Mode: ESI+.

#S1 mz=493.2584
107.0494|38
135.0804|1000 = C9H11O+
136.0837|50
173.0961|94 = C12H13O+
191.1067|27
209.1171|223 = C12H17O3+
325.1797|52 = C21H25O3+ (C9H12O3 lost)
Annotation: Composition C30H37O6+; not identified further. Class: Benzene and substituted derivatives. (p = 0.99). Retention time: 798 s. CE 30.

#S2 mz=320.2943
57.0707|105 = C4H9+
60.0452|279 = C2H6NO+
67.0549|145 = C5H7+
69.0705|162 = C5H9+
80.0500|121 = C5H6N+
81.0704|448 = C6H9+
83.0860|126 = C6H11+
86.0605|843 = C4H8NO+
91.0547|89 = C7H7+
93.0703|195 = C7H9+
94.0656|107 = C6H8N+
95.0859|374 = C7H11+
97.1015|93 = C7H13+
105.0702|137 = C8H9+
107.0857|172 = C8H11+
109.1015|181 = C8H13+
110.0603|102 = C6H8NO+
112.0759|93 = C6H10NO+
119.0858|110 = C9H11+
121.1013|188 = C9H13+ (C12H25NO lost)
131.0856|112 = C10H11+ (C11H27NO lost)
133.1012|102 = C10H13+ (C11H25NO lost)
135.1169|175 = C10H15+ (C11H23NO lost)
145.1013|145 = C11H13+ (C10H25NO lost)
159.1168|131 = C12H15+ (C9H23NO lost)
290.2845|107 = C20H36N+ (CH2O lost)
302.2841|198 = C21H36N+ (H2O lost)
320.2948|1000 = C21H38NO+ (precursor)
Annotation: Composition C21H38NO+; not identified further. (p = 0.98). Retention time: 801 s. CE 30.

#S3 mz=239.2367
55.0550|95 = C4H7+ (C12H24O lost)
57.0707|1000 = C4H9+ (C12H22O lost)
67.0549|246 = C5H7+ (C11H24O lost)
69.0705|183 = C5H9+ (C11H22O lost)
71.0862|749 = C5H11+ (C11H20O lost)
72.0450|26
81.0704|346 = C6H9+ (C10H22O lost)
83.0860|249 = C6H11+ (C10H20O lost)
84.0813|35
85.0654|26
85.1017|412 = C6H13+ (C10H18O lost)
86.0969|25
89.0602|59
91.0544|27
95.0860|535 = C7H11+ (C9H20O lost)
97.1015|117 = C7H13+ (C9H18O lost)
99.0804|23
105.0700|22
109.1014|218 = C8H13+ (C8H18O lost)
123.0806|23
123.1170|95 = C9H15+ (C7H16O lost)
131.0858|26
132.0891|61
174.0608|28
174.9752|32
192.9875|24
198.1853|58
199.0755|61
Annotation: Composition C16H31O+; not identified further. Class: Fatty Acyls. (p = 1.00). Retention time: 803 s. CE 30.

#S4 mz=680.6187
57.0707|86 = C4H9+
60.0451|1000 = C2H6NO+
67.0550|139 = C5H7+
69.0706|117 = C5H9+
71.0862|103 = C5H11+
81.0704|265 = C6H9+
83.0861|180 = C6H11+
93.0703|86 = C7H9+
95.0859|287 = C7H11+
97.1017|112 = C7H13+
105.0702|68 = C8H9+
107.0857|83 = C8H11+
109.1013|247 = C8H13+
119.0859|105 = C9H11+
121.1017|122 = C9H13+
123.1171|107 = C9H15+
133.1014|107 = C10H13+
135.1169|105 = C10H15+
159.1167|75 = C12H15+
161.1326|72 = C12H17+
184.0733|572 = C9H12O4+•
245.2268|110 = C18H29+
262.2527|812 = C18H32N+
280.2634|679 = C18H34NO+
298.2739|352 = C18H36NO2+
495.2660|91
644.5928|121
662.6074|105 = C42H80NO4+ (H2O lost)
Annotation: Best formula C42H81NO5 as [M+H]+; not identified further. Retention time: 802 s. CE 30.

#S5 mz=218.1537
69.0706|10 = C5H9+ (C9H11NO lost)
81.0704|7
83.0862|8
102.0916|9
118.0655|8
120.0811|23 = C8H10N+ (C6H10O lost)
130.0652|27 = C9H8N+ (C5H12O lost)
132.0809|57 = C9H10N+ (C5H10O lost)
134.0599|11 = C8H8NO+ (C6H12 lost)
135.9263|21
136.0756|7
144.0807|100 = C10H10N+ (C4H10O lost)
153.9368|90
157.0883|10
158.0964|248 = C11H12N+ (C3H8O lost)
159.0999|11
159.1168|7
160.0755|18 = C10H10NO+ (C4H10 lost)
162.0913|53 = C10H12NO+ (C4H8 lost)
171.9474|25
173.1197|49 = C12H15N+•
174.1278|22 = C12H16N+ (C2H4O lost)
176.1069|62 = C11H14NO+ (C3H6 lost)
176.9527|23
188.1434|42 = C13H18N+ (CH2O lost)
200.1434|167 = C14H18N+ (H2O lost)
201.1472|10
218.1539|1000 = C14H20NO+ (precursor)
Annotation: Composition C14H20NO+; not identified further. (p = 0.99). Retention time: 799 s. CE 30.

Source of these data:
Sample origin: Mus musculus
Acquired on: Thermo Q Exactive Orbitrap
Run details: strain: C57BL/6; material: kidney; treatment: sham surgery; time: day 21 after surgery; method: positive mode; chromatography: Reversed phase; ACQUITY UPLC® HSS T3 column
Study: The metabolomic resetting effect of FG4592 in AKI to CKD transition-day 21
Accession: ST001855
